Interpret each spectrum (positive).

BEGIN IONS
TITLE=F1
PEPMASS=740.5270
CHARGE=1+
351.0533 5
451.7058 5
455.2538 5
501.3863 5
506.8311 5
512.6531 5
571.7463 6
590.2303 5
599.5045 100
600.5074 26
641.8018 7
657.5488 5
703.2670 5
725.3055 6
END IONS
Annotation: Lipid: PE 36:4 (C41H74NO8P, [M+H]+). tR 5.0 min.
Peak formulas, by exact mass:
599.5045 = C39H67O4+

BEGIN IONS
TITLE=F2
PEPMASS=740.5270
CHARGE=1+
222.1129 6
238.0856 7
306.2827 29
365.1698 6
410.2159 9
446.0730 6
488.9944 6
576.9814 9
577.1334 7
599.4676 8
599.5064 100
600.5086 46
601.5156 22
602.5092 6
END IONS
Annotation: Fragments are those of a phosphatidylethanolamine. Mass fits PE 36:4, C41H74NO8P, as [M+H]+. tR 5.0 min.
Peak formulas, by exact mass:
222.1129 = C12H16NO3+
599.5064 = C39H67O4+

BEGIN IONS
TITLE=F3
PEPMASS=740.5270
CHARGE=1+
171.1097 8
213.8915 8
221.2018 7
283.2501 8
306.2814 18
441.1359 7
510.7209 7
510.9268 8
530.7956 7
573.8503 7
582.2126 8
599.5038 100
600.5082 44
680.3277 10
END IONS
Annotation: Level 3: PE 36:4 | C41H74NO8P | [M+H]+. tR 5.0 min.
Peak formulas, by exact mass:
599.5038 = C39H67O4+

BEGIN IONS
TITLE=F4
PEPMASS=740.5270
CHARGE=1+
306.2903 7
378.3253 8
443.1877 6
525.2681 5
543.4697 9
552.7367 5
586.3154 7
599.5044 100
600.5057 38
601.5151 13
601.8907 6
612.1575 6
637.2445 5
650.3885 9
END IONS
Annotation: Level 3: PE 36:4 | C41H74NO8P | [M+H]+. Sum composition; the individual chains are not resolved. tR 5.0 min.
Peak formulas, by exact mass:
599.5044 = C39H67O4+

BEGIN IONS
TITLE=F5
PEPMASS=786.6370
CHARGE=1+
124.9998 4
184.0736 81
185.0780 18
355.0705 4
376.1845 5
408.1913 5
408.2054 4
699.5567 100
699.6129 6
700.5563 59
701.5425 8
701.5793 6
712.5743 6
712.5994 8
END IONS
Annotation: Formula only (level 4): ion C45H89NO7P+; adduct uncertain. tR 6.8 min.
Peak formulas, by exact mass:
184.0736 = C5H15NO4P+
700.5563 = C44H77O4P+•
712.5994 = C42H83NO5P+ loss of C3H6O2

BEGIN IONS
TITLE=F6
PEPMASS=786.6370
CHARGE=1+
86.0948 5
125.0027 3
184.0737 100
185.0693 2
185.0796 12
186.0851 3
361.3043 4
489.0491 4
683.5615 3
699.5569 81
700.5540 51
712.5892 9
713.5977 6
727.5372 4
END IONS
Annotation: Formula only (level 4): ion C45H89NO7P+; adduct uncertain. tR 6.8 min.
Peak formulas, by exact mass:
184.0737 = C5H15NO4P+
700.5540 = C44H77O4P+•

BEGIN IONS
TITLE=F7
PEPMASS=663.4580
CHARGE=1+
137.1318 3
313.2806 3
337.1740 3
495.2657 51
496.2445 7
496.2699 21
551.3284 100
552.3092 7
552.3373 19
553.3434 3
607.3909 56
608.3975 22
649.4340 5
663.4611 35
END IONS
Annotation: [M+H]+ of C42H63O4P. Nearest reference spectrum Tris(2,4-di-tert-butylphenyl)phosphate, CC(C)(C)c1ccc(OP(=O)(Oc2ccc(C(C)(C)C)cc2C(C)(C)C)Oc2ccc(C(C)(C)C)cc2C(C)(C)C)c(C(C)(C)C)c1; the fit is partial, so an isomer is as likely. (Organic acids and derivatives > Organic phosphoric acids and derivatives). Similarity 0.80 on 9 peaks. tR 7.8 min.
Peak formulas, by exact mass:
495.2657 = C30H40O4P+
551.3284 = C34H48O4P+
552.3373 = C34H49O4P+•
607.3909 = C38H56O4P+ loss of C4H8
608.3975 = C38H57O4P+•
663.4611 = precursor

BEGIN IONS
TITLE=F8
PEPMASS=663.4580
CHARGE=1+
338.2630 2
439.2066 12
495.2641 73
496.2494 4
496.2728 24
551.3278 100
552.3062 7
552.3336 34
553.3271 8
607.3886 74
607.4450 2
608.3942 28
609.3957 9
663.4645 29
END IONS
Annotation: Neutral formula C42H63O4P ([M+H]+); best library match Tris(2,4-di-tert-butylphenyl)phosphate, SMILES CC(C)(C)c1ccc(OP(=O)(Oc2ccc(C(C)(C)C)cc2C(C)(C)C)Oc2ccc(C(C)(C)C)cc2C(C)(C)C)c(C(C)(C)C)c1. A positional isomer or stereoisomer could give the same spectrum. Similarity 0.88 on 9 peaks. tR 7.9 min.
Peak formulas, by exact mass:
496.2728 = C30H41O4P+•
551.3278 = C34H48O4P+

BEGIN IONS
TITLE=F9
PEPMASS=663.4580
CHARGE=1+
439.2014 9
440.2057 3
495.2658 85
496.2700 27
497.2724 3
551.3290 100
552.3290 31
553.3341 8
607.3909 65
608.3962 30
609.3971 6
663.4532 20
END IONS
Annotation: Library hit: Tris(2,4-di-tert-butylphenyl)phosphate; C42H63O4P; [M+H]+; CC(C)(C)c1cc(C(C)(C)C)ccc1OP(=O)(Oc1ccc(C(C)(C)C)cc1C(C)(C)C)Oc1ccc(C(C)(C)C)cc1C(C)(C)C. Compound class: Organic acids and derivatives > Organic phosphoric acids and derivatives. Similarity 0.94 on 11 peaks. tR 7.9 min.
Peak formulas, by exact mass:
495.2658 = C30H40O4P+
551.3290 = C34H48O4P+
607.3909 = C38H56O4P+ loss of C4H8
663.4532 = precursor

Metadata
MS platform: Xevo TQ MS
Study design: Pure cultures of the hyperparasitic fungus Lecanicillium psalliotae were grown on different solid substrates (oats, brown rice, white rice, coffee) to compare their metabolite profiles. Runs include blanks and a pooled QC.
Sample metadata: run type: blank
Study: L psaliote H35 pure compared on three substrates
Tags: Hyperparasite fungi
Accession: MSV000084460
